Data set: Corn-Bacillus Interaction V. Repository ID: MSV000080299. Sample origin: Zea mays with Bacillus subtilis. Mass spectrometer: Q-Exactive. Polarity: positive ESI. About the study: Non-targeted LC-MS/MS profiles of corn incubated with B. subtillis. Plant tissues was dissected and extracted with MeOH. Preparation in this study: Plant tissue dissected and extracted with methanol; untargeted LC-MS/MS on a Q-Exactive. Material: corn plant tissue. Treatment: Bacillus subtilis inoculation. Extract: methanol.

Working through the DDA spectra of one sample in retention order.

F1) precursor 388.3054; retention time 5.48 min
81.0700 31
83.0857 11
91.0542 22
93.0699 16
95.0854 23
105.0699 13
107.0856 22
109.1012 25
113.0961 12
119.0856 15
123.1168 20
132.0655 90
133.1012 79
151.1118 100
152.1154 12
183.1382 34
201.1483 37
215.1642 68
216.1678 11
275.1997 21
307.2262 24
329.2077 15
Ion formula C21H42NO5+; adduct and structure open. Confidence 0.93.
Peak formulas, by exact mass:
m/z 307.2262 C19H31O3+
m/z 275.1997 C18H27O2+
m/z 215.1642 C12H23O3+
m/z 201.1483 C11H21O3+
m/z 183.1382 C11H19O2+
m/z 151.1118 C10H15O+
m/z 133.1012 C10H13+
m/z 123.1168 C9H15+
m/z 119.0856 C9H11+
m/z 113.0961 C7H13O+
m/z 109.1012 C8H13+
m/z 107.0856 C8H11+
m/z 105.0699 C8H9+
m/z 95.0854 C7H11+
m/z 93.0699 C7H9+
m/z 91.0542 C7H7+
m/z 83.0857 C6H11+
m/z 81.0700 C6H9+

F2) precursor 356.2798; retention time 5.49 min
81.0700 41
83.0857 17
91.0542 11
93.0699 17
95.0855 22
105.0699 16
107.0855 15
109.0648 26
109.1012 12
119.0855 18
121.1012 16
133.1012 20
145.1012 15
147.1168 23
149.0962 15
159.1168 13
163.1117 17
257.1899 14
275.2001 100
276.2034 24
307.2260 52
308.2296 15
Likely formula C20H34O4 ([M+NH4]+, ion C20H38NO4+). Confidence 0.93.
Peak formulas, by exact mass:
m/z 307.2260 C19H31O3+
m/z 275.2001 C18H27O2+
m/z 257.1899 C18H25O+
m/z 163.1117 C11H15O+
m/z 159.1168 C12H15+
m/z 149.0962 C10H13O+
m/z 147.1168 C11H15+
m/z 145.1012 C11H13+
m/z 133.1012 C10H13+
m/z 119.0855 C9H11+
m/z 109.1012 C8H13+
m/z 109.0648 C7H9O+
m/z 107.0855 C8H11+
m/z 105.0699 C8H9+
m/z 95.0855 C7H11+
m/z 93.0699 C7H9+
m/z 91.0542 C7H7+
m/z 83.0857 C6H11+
m/z 81.0700 C6H9+

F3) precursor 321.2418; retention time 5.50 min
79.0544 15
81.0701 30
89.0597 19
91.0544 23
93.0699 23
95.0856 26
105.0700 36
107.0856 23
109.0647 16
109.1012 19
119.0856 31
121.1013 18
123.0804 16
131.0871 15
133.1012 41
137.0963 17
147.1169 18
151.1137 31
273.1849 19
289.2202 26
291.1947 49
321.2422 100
Ion formula C20H33O3+; adduct and structure open. Confidence 1.00.
Peak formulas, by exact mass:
m/z 321.2422 precursor
m/z 291.1947 C18H27O3+
m/z 273.1849 C18H25O2+
m/z 147.1169 C11H15+
m/z 137.0963 C9H13O+
m/z 133.1012 C10H13+
m/z 123.0804 C8H11O+
m/z 119.0856 C9H11+
m/z 109.1012 C8H13+
m/z 109.0647 C7H9O+
m/z 107.0856 C8H11+
m/z 105.0700 C8H9+
m/z 95.0856 C7H11+
m/z 93.0699 C7H9+
m/z 91.0544 C7H7+
m/z 81.0701 C6H9+
m/z 79.0544 C6H7+
Ranked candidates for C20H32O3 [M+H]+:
12,15-Epoxy-13,14-dimethyloctadeca-12,14,16-trienoic acid, CC=Cc1oc(CCCCCCCCCCC(=O)O)c(C)c1C, p=0.19
CC1=CC(=O)CC2C1(C)CCC(C)C2(C)CCC(C)CC(=O)O, p=0.05
none of these, p=0.76

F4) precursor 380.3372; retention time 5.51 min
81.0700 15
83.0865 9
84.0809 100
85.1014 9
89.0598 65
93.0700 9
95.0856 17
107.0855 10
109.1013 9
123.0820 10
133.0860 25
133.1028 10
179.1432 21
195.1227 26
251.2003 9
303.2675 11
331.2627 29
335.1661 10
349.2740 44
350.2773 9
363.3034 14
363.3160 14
Ion formula C20H46NO5+; adduct and structure open. Confidence 0.94.
Peak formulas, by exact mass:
m/z 195.1227 C8H19O5+
m/z 179.1432 C12H19O+
m/z 109.1013 C8H13+
m/z 107.0855 C8H11+
m/z 95.0856 C7H11+
m/z 93.0700 C7H9+
m/z 85.1014 C6H13+
m/z 83.0865 C6H11+
m/z 81.0700 C6H9+

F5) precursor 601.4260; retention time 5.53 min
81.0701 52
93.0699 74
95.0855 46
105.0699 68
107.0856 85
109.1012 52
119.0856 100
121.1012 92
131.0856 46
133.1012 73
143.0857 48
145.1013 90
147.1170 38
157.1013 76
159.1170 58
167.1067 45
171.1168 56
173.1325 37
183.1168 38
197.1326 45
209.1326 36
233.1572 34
Ion formula C40H57O4+; adduct and structure open. Class: Prenol lipids. Confidence 1.00.
Peak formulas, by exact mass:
m/z 209.1326 C16H17+
m/z 197.1326 C15H17+
m/z 183.1168 C14H15+
m/z 173.1325 C13H17+
m/z 171.1168 C13H15+
m/z 167.1067 C10H15O2+
m/z 159.1170 C12H15+
m/z 157.1013 C12H13+
m/z 147.1170 C11H15+
m/z 145.1013 C11H13+
m/z 143.0857 C11H11+
m/z 133.1012 C10H13+
m/z 131.0856 C10H11+
m/z 119.0856 C9H11+
m/z 109.1012 C8H13+
m/z 107.0856 C8H11+
m/z 105.0699 C8H9+
m/z 95.0855 C7H11+
m/z 93.0699 C7H9+
m/z 81.0701 C6H9+
